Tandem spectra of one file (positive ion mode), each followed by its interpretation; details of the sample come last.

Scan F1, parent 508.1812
508.181	100	precursor
242.118	69	C15H16NO2+
260.128	28	C15H18NO3+
188.071	25	C11H10NO2+
243.125	6	C12H19O5+
210.088	6
261.132	5
212.068	4
158.063	4
130.068	3
159.063	2
244.123	2
200.070	2
Call: Ion formula C24H30NO11+; adduct and structure open. Retention 2.4 min.

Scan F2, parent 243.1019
243.102	100	precursor
189.054	48	C11H9O3+ loss of C4H6
201.054	28	C12H9O3+ loss of C3H6
229.087	17	C14H13O3+ loss of CH2
187.042	13
213.052	10
194.037	9
83.048	8	C5H7O+
235.083	7
199.041	7	C12H7O3+ loss of C3H8
103.052	6
159.046	6	C10H7O2+ loss of C5H8O
173.009	6
202.064	6
190.056	6
215.056	6
216.076	6
202.127	5
Call: Ion formula C15H15O3+; adduct and structure open. Class: Coumarins and derivatives. Retention 2.7 min.
Ranked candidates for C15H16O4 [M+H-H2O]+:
- 0.30 Auraptenol, C=C(C)C(O)Cc1c(OC)ccc2ccc(=O)oc12
- 0.70 something else

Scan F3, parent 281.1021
281.103	100	precursor
191.035	37	C10H7O4+ loss of C4H10O2
245.081	27	C14H13O4+ loss of 2 H2O
209.046	25	C10H9O5+ loss of C4H8O
163.040	22	C9H7O3+
217.086	22	C13H13O3+ loss of CH2O2 + H2O
175.077	15	C11H11O2+
263.091	9	C14H15O5+ loss of H2O
203.073	9	C12H11O3+ loss of C2H6O3
221.081	7	C12H13O4+ loss of C2H4O2
173.098	6	C12H13O+
192.039	5
133.062	4
161.095	4	C11H13O+
158.055	3
189.091	3	C12H13O2+ loss of C2H4O4
218.091	3
246.080	3
Call: Ion C14H17O6+, likely [M+H]+ of C14H16O6; structure open. Retention 2.6 min.

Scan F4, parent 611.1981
303.087	100	C16H15O6+
465.140	22	C22H25O11+
304.089	16
301.073	16
129.055	14	C6H9O3+
153.019	14	C7H5O4+
449.145	11	C22H25O10+
147.066	11	C6H11O4+
177.056	10	C10H9O3+
85.028	10	C4H5O2+
463.124	8
431.134	8	C22H23O9+
345.097	6	C18H17O7+
609.181	5
413.123	4	C22H21O8+
302.075	4
466.142	4
263.054	4	C13H11O6+
Call: Level 3: C28H34O15 | [M+H]+ | Hesperidin or isomer | COc1ccc(C2CC(=O)c3c(O)cc(OC4OC(COC5OC(C)C(O)C(O)C5O)C(O)C(O)C4O)cc3O2)cc1O Ambiguous: 7-[(2-O-alpha-L-Rhamnopyranosyl-beta-D-glucopyranosyl)oxy]-4',5-dihydroxy-3'-methoxyflavanone (COc1cc(C2CC(=O)c3c(O)cc(OC4OC(CO)C(O)C(O)C4OC4OC(C)C(O)C(O)C4O)cc3O2)ccc1O) fits too. Compound class: Flavonoids. Retention 2.8 min.

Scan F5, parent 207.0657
207.065	100	precursor
175.040	35	C10H7O3+ loss of CH4O
119.050	14	C8H7O+ loss of C3H4O3
147.044	13	C9H7O2+ loss of C2H4O2
120.051	4
176.039	3
179.069	3	C10H11O3+ loss of CO
157.040	3
132.021	3
148.043	2
174.984	2
118.039	2
91.054	2	C7H7+
184.968	2
145.030	2
189.055	2	C11H9O3+ loss of H2O
192.043	2
130.043	2
Call: Ion formula C11H11O4+; adduct and structure open. Class: Cinnamic acids and derivatives. Retention 2.8 min.

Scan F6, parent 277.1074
277.108	100	precursor
207.065	21	C11H11O4+ loss of C4H6O
191.034	20	C10H7O4+ loss of C5H10O
205.049	17	C11H9O4+ loss of C4H8O
265.081	13
206.059	10
160.052	10
256.061	9
175.040	9	C10H7O3+
222.046	7
203.071	6	C12H11O3+ loss of C3H6O2
203.024	5
221.038	4
147.043	4	C9H7O2+
237.027	3
179.019	3
176.047	3
131.047	3
Call: Ion C15H17O5+, likely [M+H]+ of C15H16O5; structure open. Class: Coumarins and derivatives. Retention 2.8 min.

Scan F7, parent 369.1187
207.066	100	C11H11O4+
175.039	33	C10H7O3+
369.119	24	precursor
351.108	17	C17H19O8+ loss of H2O
147.044	10	C9H7O2+
208.070	10
119.048	7
176.046	4
Call: Ion formula C17H21O9+; adduct and structure open. Retention 2.8 min.

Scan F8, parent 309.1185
147.065	100	C6H11O4+
129.055	61	C6H9O3+
85.027	45	C4H5O2+
309.118	27	precursor
101.059	13	C5H9O2+
267.106	11	C10H19O8+ loss of C2H2O
75.046	11
169.024	10
175.083	10
289.069	10
151.041	10
148.068	9
307.156	9
165.079	9
258.076	8
297.162	8
217.090	8
219.107	8
Call: Ion formula C12H21O9+; adduct and structure open. Retention 2.8 min.

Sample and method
Sample origin: Citrus sinensis
Instrument: maXis 4G
Preparation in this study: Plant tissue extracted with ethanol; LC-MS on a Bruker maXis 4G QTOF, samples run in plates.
Sample metadata: hlb disease rating: 4.5; health: Sick; genotype: rootstock: Sour Orange; material: Roots; strain: Parson Brown
Project: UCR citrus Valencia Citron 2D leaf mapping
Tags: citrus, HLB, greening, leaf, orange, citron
